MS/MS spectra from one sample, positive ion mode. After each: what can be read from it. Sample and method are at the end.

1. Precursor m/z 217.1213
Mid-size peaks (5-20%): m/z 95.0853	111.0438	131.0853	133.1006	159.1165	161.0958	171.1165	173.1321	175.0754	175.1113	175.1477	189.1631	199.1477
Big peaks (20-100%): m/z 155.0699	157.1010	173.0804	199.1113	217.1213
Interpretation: Composition C14H17O2+; not identified further. Eluted at 18.1 min.
Peak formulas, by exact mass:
  217.1213 precursor
  199.1113 C14H15O+ (loss of H2O)
  175.1113 C12H15O+ (loss of C2H2O)
  175.0754 C11H11O2+ (loss of C3H6)
  173.1321 C13H17+ (loss of CO2)
  171.1165 C13H15+ (loss of CH2O2)
  161.0958 C11H13O+ (loss of C3H4O)
  159.1165 C12H15+ (loss of C2H2O2)
  157.1010 C12H13+ (loss of C2H4O2)
  133.1006 C10H13+ (loss of C4H4O2)
  131.0853 C10H11+ (loss of C4H6O2)
  111.0438 C6H7O2+
  95.0853 C7H11+

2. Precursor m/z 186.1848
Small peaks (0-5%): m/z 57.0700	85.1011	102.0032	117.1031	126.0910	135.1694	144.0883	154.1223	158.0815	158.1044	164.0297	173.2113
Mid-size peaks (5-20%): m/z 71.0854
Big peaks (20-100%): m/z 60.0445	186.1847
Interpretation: C11H24NO+; most likely C11H23NO as [M+H]+. No structure assigned. Eluted at 18.1 min.
Peak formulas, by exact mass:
  186.1847 precursor
  71.0854 C5H11+
  60.0445 C2H6NO+

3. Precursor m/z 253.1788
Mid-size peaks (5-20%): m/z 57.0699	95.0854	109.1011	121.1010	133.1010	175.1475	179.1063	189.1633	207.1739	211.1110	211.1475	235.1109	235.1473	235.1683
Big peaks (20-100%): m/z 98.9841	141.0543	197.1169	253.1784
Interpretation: C15H25O3+; most likely C15H24O3 as [M+H]+. No structure assigned. Eluted at 18.1 min.
Peak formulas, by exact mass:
  253.1784 precursor
  235.1683 C15H23O2+ (loss of H2O)
  207.1739 C14H23O+ (loss of CH2O2)
  197.1169 C11H17O3+ (loss of C4H8)
  189.1633 C14H21+ (loss of CH2O2 + H2O)
  179.1063 C11H15O2+ (loss of C4H10O)
  175.1475 C13H19+ (loss of C2H6O3)
  141.0543 C7H9O3+
  133.1010 C10H13+
  121.1010 C9H13+
  109.1011 C8H13+
  95.0854 C7H11+
  57.0699 C4H9+

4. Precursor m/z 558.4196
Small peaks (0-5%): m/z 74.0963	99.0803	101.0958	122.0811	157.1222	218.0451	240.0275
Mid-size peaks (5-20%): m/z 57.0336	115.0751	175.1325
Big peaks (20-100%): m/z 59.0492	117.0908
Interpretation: C27H56O10, seen as [M+NH4]+; assigned to PPG (9), CC(O)COC(C)COC(C)COC(C)COC(C)COC(C)COC(C)COC(C)COC(C)CO. Likely class: Organooxygen compounds. Eluted at 18.2 min.
Peak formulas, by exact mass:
  175.1325 C9H19O3+
  117.0908 C6H13O2+
  115.0751 C6H11O2+
  99.0803 C6H11O+
  59.0492 C3H7O+
  57.0336 C3H5O+
Structure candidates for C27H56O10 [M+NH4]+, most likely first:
  PPG (9), CC(O)COC(C)COC(C)COC(C)COC(C)COC(C)COC(C)COC(C)COC(C)CO, p=0.97
  other, p=0.03

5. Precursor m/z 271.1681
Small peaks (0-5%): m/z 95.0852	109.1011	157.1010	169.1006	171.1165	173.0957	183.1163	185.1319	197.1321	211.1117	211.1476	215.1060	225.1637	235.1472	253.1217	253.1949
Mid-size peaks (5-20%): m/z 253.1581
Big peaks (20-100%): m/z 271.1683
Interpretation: Composition C18H23O2+; not identified further. Eluted at 18.2 min.
Peak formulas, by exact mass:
  271.1683 precursor
  253.1581 C18H21O+ (loss of H2O)
  235.1472 C18H19+ (loss of 2 H2O)
  225.1637 C17H21+ (loss of CH2O2)
  215.1060 C14H15O2+ (loss of C4H8)
  211.1476 C16H19+ (loss of C2H4O2)
  211.1117 C15H15O+ (loss of C3H8O)
  197.1321 C15H17+ (loss of C3H6O2)
  185.1319 C14H17+ (loss of C4H6O2)
  183.1163 C14H15+ (loss of C4H8O2)
  173.0957 C12H13O+ (loss of C6H10O)
  171.1165 C13H15+
  169.1006 C13H13+
  157.1010 C12H13+
  109.1011 C8H13+
  95.0852 C7H11+

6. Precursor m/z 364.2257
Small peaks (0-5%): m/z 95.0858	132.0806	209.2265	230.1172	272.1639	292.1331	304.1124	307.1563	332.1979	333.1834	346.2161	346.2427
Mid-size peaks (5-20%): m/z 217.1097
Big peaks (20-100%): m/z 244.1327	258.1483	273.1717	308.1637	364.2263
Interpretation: C24H30NO2+; most likely C24H29NO2 as [M+H]+. No structure assigned. Eluted at 18.2 min.
Peak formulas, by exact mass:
  364.2263 precursor
  308.1637 C20H22NO2+ (loss of C4H8)
  273.1717 C17H23NO2+•
  272.1639 C17H22NO2+ (loss of C7H8)
  258.1483 C16H20NO2+
  244.1327 C15H18NO2+

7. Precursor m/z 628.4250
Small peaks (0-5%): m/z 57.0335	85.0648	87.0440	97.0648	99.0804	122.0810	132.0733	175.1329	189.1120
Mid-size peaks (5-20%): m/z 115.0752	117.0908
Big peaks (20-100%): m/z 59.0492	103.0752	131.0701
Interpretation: C30H62NO12+; most likely C30H58O12 as [M+NH4]+. No structure assigned. Eluted at 18.2 min.
Peak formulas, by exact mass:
  131.0701 C6H11O3+
  117.0908 C6H13O2+
  115.0752 C6H11O2+
  103.0752 C5H11O2+
  59.0492 C3H7O+

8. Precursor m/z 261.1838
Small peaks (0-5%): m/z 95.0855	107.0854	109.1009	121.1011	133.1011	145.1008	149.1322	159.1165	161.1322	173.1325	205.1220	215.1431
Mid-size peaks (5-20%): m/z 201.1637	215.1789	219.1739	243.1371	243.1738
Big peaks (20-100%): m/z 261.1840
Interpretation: Composition C17H25O2+; not identified further. Eluted at 18.2 min.
Peak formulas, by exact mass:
  261.1840 precursor
  243.1738 C17H23O+ (loss of H2O)
  219.1739 C15H23O+ (loss of C2H2O)
  215.1789 C16H23+ (loss of CH2O2)
  215.1431 C15H19O+ (loss of C2H6O)
  205.1220 C13H17O2+ (loss of C4H8)
  201.1637 C15H21+ (loss of C2H4O2)
  173.1325 C13H17+ (loss of C4H8O2)
  161.1322 C12H17+
  159.1165 C12H15+
  149.1322 C11H17+
  145.1008 C11H13+
  133.1011 C10H13+
  121.1011 C9H13+
  109.1009 C8H13+
  107.0854 C8H11+
  95.0855 C7H11+

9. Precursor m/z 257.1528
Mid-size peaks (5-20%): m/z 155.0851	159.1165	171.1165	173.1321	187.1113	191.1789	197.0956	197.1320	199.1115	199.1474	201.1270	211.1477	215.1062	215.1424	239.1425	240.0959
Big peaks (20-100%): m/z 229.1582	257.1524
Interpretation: Composition C17H21O2+; not identified further. Eluted at 18.3 min.
Peak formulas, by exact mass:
  257.1524 precursor
  239.1425 C17H19O+ (loss of H2O)
  229.1582 C16H21O+ (loss of CO)
  215.1424 C15H19O+ (loss of C2H2O)
  215.1062 C14H15O2+ (loss of C3H6)
  211.1477 C16H19+ (loss of CH2O2)
  201.1270 C14H17O+ (loss of C3H4O)
  199.1474 C15H19+ (loss of C2H2O2)
  199.1115 C14H15O+ (loss of C3H6O)
  197.1320 C15H17+ (loss of C2H4O2)
  197.0956 C14H13O+ (loss of C3H8O)
  187.1113 C13H15O+ (loss of C4H6O)
  173.1321 C13H17+ (loss of C4H4O2)
  171.1165 C13H15+ (loss of C4H6O2)
  159.1165 C12H15+ (loss of C5H6O2)
  155.0851 C12H11+

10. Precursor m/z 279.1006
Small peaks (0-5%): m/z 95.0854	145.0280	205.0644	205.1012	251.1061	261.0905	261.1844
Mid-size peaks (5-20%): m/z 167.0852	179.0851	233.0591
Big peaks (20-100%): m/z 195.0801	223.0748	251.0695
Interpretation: Composition C18H15O3+; not identified further. Eluted at 18.3 min.
Peak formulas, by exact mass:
  251.0695 C16H11O3+ (loss of C2H4)
  233.0591 C16H9O2+ (loss of C2H6O)
  223.0748 C15H11O2+ (loss of C3H4O)
  195.0801 C14H11O+ (loss of C4H4O2)
  179.0851 C14H11+
  167.0852 C13H11+

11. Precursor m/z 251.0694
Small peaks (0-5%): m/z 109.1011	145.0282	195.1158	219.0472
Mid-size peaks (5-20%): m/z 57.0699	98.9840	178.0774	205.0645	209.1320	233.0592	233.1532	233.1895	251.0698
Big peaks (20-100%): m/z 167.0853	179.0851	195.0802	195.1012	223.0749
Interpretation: C16H11O3+; most likely C16H10O3 as [M+H]+. No structure assigned. Eluted at 18.3 min.
Peak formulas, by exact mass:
  251.0698 precursor
  233.0592 C16H9O2+ (loss of H2O)
  223.0749 C15H11O2+ (loss of CO)
  205.0645 C15H9O+ (loss of CH2O2)
  195.0802 C14H11O+ (loss of C2O2)
  179.0851 C14H11+ (loss of C2O3)
  167.0853 C13H11+ (loss of C3O3)
  145.0282 C9H5O2+

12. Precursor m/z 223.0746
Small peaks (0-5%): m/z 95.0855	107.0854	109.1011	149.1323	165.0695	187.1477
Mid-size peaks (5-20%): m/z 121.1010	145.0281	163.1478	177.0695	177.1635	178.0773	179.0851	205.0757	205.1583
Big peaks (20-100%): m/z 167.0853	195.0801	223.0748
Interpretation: Composition C15H11O2+; not identified further. Eluted at 18.3 min.
Peak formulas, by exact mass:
  223.0748 precursor
  195.0801 C14H11O+ (loss of CO)
  179.0851 C14H11+ (loss of CO2)
  177.0695 C14H9+ (loss of CH2O2)
  167.0853 C13H11+ (loss of C2O2)
  145.0281 C9H5O2+ (loss of C6H6)

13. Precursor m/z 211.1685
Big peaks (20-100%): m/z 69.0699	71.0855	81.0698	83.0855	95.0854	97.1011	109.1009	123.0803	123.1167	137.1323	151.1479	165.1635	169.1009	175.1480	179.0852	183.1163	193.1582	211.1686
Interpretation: Composition C13H23O2+; not identified further. Eluted at 18.4 min.
Peak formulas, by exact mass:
  211.1686 precursor
  193.1582 C13H21O+ (loss of H2O)
  175.1480 C13H19+ (loss of 2 H2O)
  165.1635 C12H21+ (loss of CH2O2)
  151.1479 C11H19+ (loss of C2H4O2)
  137.1323 C10H17+ (loss of C3H6O2)
  123.1167 C9H15+ (loss of C4H8O2)
  123.0803 C8H11O+ (loss of C5H12O)
  109.1009 C8H13+
  97.1011 C7H13+
  95.0854 C7H11+
  83.0855 C6H11+
  81.0698 C6H9+
  71.0855 C5H11+
  69.0699 C5H9+

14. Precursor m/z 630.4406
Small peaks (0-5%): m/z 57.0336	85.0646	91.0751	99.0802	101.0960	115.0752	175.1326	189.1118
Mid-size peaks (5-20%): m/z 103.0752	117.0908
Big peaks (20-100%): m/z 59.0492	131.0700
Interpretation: C30H64NO12+; most likely C30H60O12 as [M+NH4]+. No structure assigned. Eluted at 18.4 min.
Peak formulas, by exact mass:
  175.1326 C9H19O3+
  131.0700 C6H11O3+
  117.0908 C6H13O2+
  103.0752 C5H11O2+
  59.0492 C3H7O+
  57.0336 C3H5O+
Structure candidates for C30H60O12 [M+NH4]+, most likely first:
  CC(O)COC(C)COC(C)COC(C)COC(C)COC(C)COC(C)COC(C)COC(C)COC(C)C(=O)O (in silico), p=0.11
  CC(O)COC(C)COC(C)COC(C)COC(C)COC(C)COC(C)COC(C)COC(C)COCCC(=O)O, p=0.04
  other, p=0.85

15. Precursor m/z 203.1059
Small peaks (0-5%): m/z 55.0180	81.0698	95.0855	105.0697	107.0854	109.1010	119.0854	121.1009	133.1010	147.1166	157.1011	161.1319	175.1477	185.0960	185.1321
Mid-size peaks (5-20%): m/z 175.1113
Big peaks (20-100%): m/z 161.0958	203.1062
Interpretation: Composition C13H15O2+; not identified further. Eluted at 18.4 min.
Peak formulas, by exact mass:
  203.1062 precursor
  175.1113 C12H15O+ (loss of CO)
  161.0958 C11H13O+ (loss of C2H2O)
  147.1166 C11H15+ (loss of C2O2)
  133.1010 C10H13+ (loss of C3H2O2)
  119.0854 C9H11+ (loss of C4H4O2)
  95.0855 C7H11+
  55.0180 C3H3O+

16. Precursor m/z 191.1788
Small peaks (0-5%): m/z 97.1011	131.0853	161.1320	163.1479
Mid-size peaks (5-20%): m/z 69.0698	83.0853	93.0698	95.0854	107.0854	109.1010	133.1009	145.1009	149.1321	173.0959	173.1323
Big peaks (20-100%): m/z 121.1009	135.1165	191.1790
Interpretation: Composition C14H23+; not identified further. Eluted at 18.5 min.
Peak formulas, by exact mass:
  191.1790 precursor
  163.1479 C12H19+ (loss of C2H4)
  161.1320 C12H17+ (loss of C2H6)
  149.1321 C11H17+ (loss of C3H6)
  135.1165 C10H15+ (loss of C4H8)
  133.1009 C10H13+ (loss of C4H10)
  121.1009 C9H13+ (loss of C5H10)
  109.1010 C8H13+ (loss of C6H10)
  107.0854 C8H11+ (loss of C6H12)
  97.1011 C7H13+ (loss of C7H10)
  95.0854 C7H11+ (loss of C7H12)
  93.0698 C7H9+ (loss of C7H14)
  83.0853 C6H11+
  69.0698 C5H9+

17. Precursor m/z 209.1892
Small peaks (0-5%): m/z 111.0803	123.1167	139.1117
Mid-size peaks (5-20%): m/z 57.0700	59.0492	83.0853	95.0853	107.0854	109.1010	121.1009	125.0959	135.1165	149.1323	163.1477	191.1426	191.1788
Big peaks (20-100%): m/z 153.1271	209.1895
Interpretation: Composition C14H25O+; not identified further. Eluted at 18.5 min.
Peak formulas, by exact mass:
  209.1895 precursor
  191.1788 C14H23+ (loss of H2O)
  163.1477 C12H19+ (loss of C2H6O)
  153.1271 C10H17O+ (loss of C4H8)
  149.1323 C11H17+ (loss of C3H8O)
  139.1117 C9H15O+ (loss of C5H10)
  135.1165 C10H15+ (loss of C4H10O)
  125.0959 C8H13O+ (loss of C6H12)
  123.1167 C9H15+ (loss of C5H10O)
  121.1009 C9H13+ (loss of C5H12O)
  111.0803 C7H11O+ (loss of C7H14)
  109.1010 C8H13+
  107.0854 C8H11+
  95.0853 C7H11+
  83.0853 C6H11+
  59.0492 C3H7O+
  57.0700 C4H9+

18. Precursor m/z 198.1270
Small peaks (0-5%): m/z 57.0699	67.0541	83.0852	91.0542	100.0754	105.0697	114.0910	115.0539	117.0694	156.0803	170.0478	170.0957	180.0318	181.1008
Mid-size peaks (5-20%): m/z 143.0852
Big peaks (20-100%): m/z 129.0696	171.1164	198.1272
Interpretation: Composition C14H16N+; not identified further. Eluted at 18.5 min.
Peak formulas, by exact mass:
  198.1272 precursor
  181.1008 C14H13+ (loss of NH3)
  171.1164 C13H15+ (loss of HCN)
  170.0957 C12H12N+ (loss of C2H4)
  156.0803 C11H10N+ (loss of C3H6)
  143.0852 C11H11+ (loss of C3H5N)
  129.0696 C10H9+ (loss of C4H7N)
  117.0694 C9H9+ (loss of C5H7N)
  91.0542 C7H7+

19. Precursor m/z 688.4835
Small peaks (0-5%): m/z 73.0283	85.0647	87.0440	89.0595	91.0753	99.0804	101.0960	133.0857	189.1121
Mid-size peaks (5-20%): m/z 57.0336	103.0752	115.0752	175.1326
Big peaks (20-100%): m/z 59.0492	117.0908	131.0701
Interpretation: C33H70NO13+; most likely C33H66O13 as [M+NH4]+. No structure assigned. Likely class: Organooxygen compounds. Eluted at 18.6 min.
Peak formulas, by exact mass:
  175.1326 C9H19O3+
  131.0701 C6H11O3+
  117.0908 C6H13O2+
  115.0752 C6H11O2+
  103.0752 C5H11O2+
  59.0492 C3H7O+
  57.0336 C3H5O+
Structure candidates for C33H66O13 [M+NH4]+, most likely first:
  CC(O)COC(C)COC(C)COC(C)COC(C)COC(C)COC(C)COC(C)COC(C)COC(C)COC(C)C(=O)O (in silico), p=0.10
  CC(O)COC(C)COC(C)COC(C)COC(C)COC(C)COC(C)COC(C)COC(C)COC(C)COCCC(=O)O, p=0.08
  other, p=0.82

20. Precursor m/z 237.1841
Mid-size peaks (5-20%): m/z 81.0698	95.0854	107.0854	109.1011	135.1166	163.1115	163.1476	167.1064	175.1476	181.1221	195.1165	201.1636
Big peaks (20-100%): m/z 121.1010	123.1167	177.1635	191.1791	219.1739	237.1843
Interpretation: Composition C15H25O2+; not identified further. Eluted at 18.6 min.
Peak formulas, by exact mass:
  237.1843 precursor
  219.1739 C15H23O+ (loss of H2O)
  201.1636 C15H21+ (loss of 2 H2O)
  191.1791 C14H23+ (loss of CH2O2)
  181.1221 C11H17O2+ (loss of C4H8)
  177.1635 C13H21+ (loss of C2H4O2)
  175.1476 C13H19+ (loss of C2H6O2)
  167.1064 C10H15O2+ (loss of C5H10)
  163.1476 C12H19+ (loss of C3H6O2)
  163.1115 C11H15O+ (loss of C4H10O)
  135.1166 C10H15+
  123.1167 C9H15+
  121.1010 C9H13+
  109.1011 C8H13+
  107.0854 C8H11+
  95.0854 C7H11+
  81.0698 C6H9+

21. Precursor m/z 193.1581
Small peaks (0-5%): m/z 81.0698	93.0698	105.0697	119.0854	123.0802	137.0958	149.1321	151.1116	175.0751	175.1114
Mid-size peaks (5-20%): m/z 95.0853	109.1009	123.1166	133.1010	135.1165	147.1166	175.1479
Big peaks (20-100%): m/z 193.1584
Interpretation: Composition C13H21O+; not identified further. Eluted at 18.6 min.
Peak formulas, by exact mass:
  193.1584 precursor
  175.1479 C13H19+ (loss of H2O)
  151.1116 C10H15O+ (loss of C3H6)
  149.1321 C11H17+ (loss of C2H4O)
  147.1166 C11H15+ (loss of C2H6O)
  137.0958 C9H13O+ (loss of C4H8)
  135.1165 C10H15+ (loss of C3H6O)
  133.1010 C10H13+ (loss of C3H8O)
  123.1166 C9H15+ (loss of C4H6O)
  123.0802 C8H11O+ (loss of C5H10)
  119.0854 C9H11+ (loss of C4H10O)
  109.1009 C8H13+ (loss of C5H8O)
  105.0697 C8H9+ (loss of C5H12O)
  95.0853 C7H11+ (loss of C6H10O)
  93.0698 C7H9+
  81.0698 C6H9+

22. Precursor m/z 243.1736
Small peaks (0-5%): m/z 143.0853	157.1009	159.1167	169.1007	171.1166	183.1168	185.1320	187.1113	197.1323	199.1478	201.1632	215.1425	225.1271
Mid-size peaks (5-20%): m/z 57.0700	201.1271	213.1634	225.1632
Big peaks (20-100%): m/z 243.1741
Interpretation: Composition C17H23O+; not identified further. Eluted at 18.7 min.
Peak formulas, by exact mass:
  243.1741 precursor
  225.1632 C17H21+ (loss of H2O)
  215.1425 C15H19O+ (loss of C2H4)
  213.1634 C16H21+ (loss of CH2O)
  201.1632 C15H21+ (loss of C2H2O)
  201.1271 C14H17O+ (loss of C3H6)
  199.1478 C15H19+ (loss of C2H4O)
  197.1323 C15H17+ (loss of C2H6O)
  187.1113 C13H15O+ (loss of C4H8)
  185.1320 C14H17+ (loss of C3H6O)
  183.1168 C14H15+ (loss of C3H8O)
  171.1166 C13H15+ (loss of C4H8O)
  169.1007 C13H13+ (loss of C4H10O)
  159.1167 C12H15+ (loss of C5H8O)
  157.1009 C12H13+ (loss of C5H10O)
  143.0853 C11H11+
  57.0700 C4H9+

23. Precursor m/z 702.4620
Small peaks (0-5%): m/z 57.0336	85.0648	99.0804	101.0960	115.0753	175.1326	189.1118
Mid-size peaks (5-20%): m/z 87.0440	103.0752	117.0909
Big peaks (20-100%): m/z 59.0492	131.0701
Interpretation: C33H68NO14+; most likely C33H64O14 as [M+NH4]+. No structure assigned. Likely class: Carboxylic acids and derivatives. Eluted at 18.7 min.
Peak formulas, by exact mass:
  131.0701 C6H11O3+
  117.0909 C6H13O2+
  115.0753 C6H11O2+
  103.0752 C5H11O2+
  87.0440 C4H7O2+
  59.0492 C3H7O+

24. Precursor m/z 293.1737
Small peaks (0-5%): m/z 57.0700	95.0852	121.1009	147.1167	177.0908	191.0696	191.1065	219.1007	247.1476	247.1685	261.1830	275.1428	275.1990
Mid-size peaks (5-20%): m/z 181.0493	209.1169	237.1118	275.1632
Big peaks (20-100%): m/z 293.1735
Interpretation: Composition C17H25O4+; not identified further. Eluted at 18.7 min.
Peak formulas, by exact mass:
  293.1735 precursor
  275.1632 C17H23O3+ (loss of H2O)
  247.1685 C16H23O2+ (loss of CH2O2)
  237.1118 C13H17O4+ (loss of C4H8)
  219.1007 C13H15O3+ (loss of C4H10O)
  209.1169 C12H17O3+ (loss of C5H8O)
  191.1065 C12H15O2+
  191.0696 C11H11O3+
  181.0493 C9H9O4+
  177.0908 C11H13O2+
  147.1167 C11H15+
  121.1009 C9H13+
  95.0852 C7H11+
  57.0700 C4H9+

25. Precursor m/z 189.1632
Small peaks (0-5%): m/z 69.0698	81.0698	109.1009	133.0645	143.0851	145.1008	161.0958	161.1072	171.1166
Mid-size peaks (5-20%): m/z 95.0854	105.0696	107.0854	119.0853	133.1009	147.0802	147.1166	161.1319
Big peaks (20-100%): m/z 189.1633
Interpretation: Composition C14H21+; not identified further. Eluted at 18.7 min.
Peak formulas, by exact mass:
  189.1633 precursor
  161.1319 C12H17+ (loss of C2H4)
  147.1166 C11H15+ (loss of C3H6)
  145.1008 C11H13+ (loss of C3H8)
  133.1009 C10H13+ (loss of C4H8)
  119.0853 C9H11+ (loss of C5H10)
  109.1009 C8H13+ (loss of C6H8)
  107.0854 C8H11+ (loss of C6H10)
  105.0696 C8H9+ (loss of C6H12)
  95.0854 C7H11+ (loss of C7H10)
  81.0698 C6H9+
  69.0698 C5H9+

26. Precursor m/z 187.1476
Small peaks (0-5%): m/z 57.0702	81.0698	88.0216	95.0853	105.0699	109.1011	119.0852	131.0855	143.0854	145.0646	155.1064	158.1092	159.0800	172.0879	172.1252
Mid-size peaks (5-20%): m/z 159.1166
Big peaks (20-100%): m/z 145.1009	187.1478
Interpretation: Composition C14H19+; not identified further. Eluted at 18.8 min.
Peak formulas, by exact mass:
  187.1478 precursor
  159.1166 C12H15+ (loss of C2H4)
  145.1009 C11H13+ (loss of C3H6)
  131.0855 C10H11+ (loss of C4H8)
  119.0852 C9H11+ (loss of C5H8)
  109.1011 C8H13+ (loss of C6H6)

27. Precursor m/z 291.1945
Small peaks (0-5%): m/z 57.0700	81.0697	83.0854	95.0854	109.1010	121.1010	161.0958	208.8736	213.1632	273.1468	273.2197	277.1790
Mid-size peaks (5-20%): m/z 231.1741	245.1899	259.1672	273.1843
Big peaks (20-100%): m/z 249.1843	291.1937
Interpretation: Composition C18H27O3+; not identified further. Eluted at 18.8 min.
Peak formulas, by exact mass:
  291.1937 precursor
  273.1843 C18H25O2+ (loss of H2O)
  249.1843 C16H25O2+ (loss of C2H2O)
  245.1899 C17H25O+ (loss of CH2O2)
  231.1741 C16H23O+ (loss of C2H4O2)
  109.1010 C8H13+
  83.0854 C6H11+

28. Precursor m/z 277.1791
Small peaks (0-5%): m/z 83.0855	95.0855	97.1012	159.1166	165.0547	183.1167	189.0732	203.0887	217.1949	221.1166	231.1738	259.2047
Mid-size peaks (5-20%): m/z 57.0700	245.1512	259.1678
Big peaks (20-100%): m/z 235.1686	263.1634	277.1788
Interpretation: Composition C17H25O3+; not identified further. Eluted at 18.9 min.
Peak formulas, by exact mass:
  277.1788 precursor
  263.1634 C16H23O3+ (loss of CH2)
  259.1678 C17H23O2+ (loss of H2O)
  235.1686 C15H23O2+ (loss of C2H2O)
  183.1167 C14H15+ (loss of C3H10O3)
  159.1166 C12H15+
  57.0700 C4H9+

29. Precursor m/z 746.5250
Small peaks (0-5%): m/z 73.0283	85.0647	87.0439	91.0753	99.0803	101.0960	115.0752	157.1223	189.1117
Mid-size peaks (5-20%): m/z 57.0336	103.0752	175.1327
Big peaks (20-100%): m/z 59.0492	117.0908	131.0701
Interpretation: C36H76NO14+; most likely C36H72O14 as [M+NH4]+. No structure assigned. Likely class: Organooxygen compounds. Eluted at 18.9 min.
Peak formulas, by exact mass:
  175.1327 C9H19O3+
  131.0701 C6H11O3+
  117.0908 C6H13O2+
  115.0752 C6H11O2+
  103.0752 C5H11O2+
  59.0492 C3H7O+
  57.0336 C3H5O+
Structure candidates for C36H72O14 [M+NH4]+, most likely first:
  CC(O)COC(C)COC(C)COC(C)COC(C)COC(C)COC(C)COC(C)COC(C)COC(C)COC(C)COCCC(=O)O, p=0.16
  other, p=0.84

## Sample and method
Instrument: Q Exactive HF
Preparation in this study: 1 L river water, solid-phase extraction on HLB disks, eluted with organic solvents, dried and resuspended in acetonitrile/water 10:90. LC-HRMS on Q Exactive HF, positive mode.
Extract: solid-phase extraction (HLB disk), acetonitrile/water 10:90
Material: river surface water
Method: LC-HRMS Q Exactive HF, positive mode
Setting: river, Luxembourg monitoring
Project: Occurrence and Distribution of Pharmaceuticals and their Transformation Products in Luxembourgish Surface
